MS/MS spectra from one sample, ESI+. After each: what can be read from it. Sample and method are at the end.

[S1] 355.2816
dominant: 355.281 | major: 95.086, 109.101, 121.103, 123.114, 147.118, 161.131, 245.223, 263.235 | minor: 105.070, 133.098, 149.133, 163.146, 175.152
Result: Likely formula C21H38O4 ([M+H]+, ion C21H39O4+). Retention 6.9 min.
Annotated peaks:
  355.281 C21H39O4+ (precursor)
  263.235 C18H31O+ (loss of C3H8O3)
  245.223 C18H29+
  163.146 C12H19+
  161.131 C12H17+
  149.133 C11H17+
  147.118 C11H15+
  121.103 C9H13+
  109.101 C8H13+
  105.070 C8H9+
  95.086 C7H11+

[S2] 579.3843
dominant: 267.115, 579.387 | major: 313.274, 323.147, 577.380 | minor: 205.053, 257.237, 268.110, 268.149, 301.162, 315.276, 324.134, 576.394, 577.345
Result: No annotation. Retention 7.4 min.

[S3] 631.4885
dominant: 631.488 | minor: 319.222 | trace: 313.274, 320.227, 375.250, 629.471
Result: Tentative composition C37H68NaO6+. Retention 9.3 min.
Annotated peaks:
  631.488 C37H68NaO6+ (precursor)
  375.250 C21H36NaO4+
  313.274 C19H37O3+

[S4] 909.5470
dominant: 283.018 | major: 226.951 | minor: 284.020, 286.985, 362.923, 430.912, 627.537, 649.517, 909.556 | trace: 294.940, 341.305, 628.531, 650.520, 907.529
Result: [M+Na]+ of PI 38:4, C47H83O13P. Retention 12.2 min.
Annotated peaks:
  341.305 C21H41O3+

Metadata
Source given for the study: animalia
Mass spectrometer: maXis
Preparation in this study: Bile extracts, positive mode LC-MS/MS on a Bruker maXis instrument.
Method: positive mode LC-MS/MS, maXis
Material: bile
Dataset: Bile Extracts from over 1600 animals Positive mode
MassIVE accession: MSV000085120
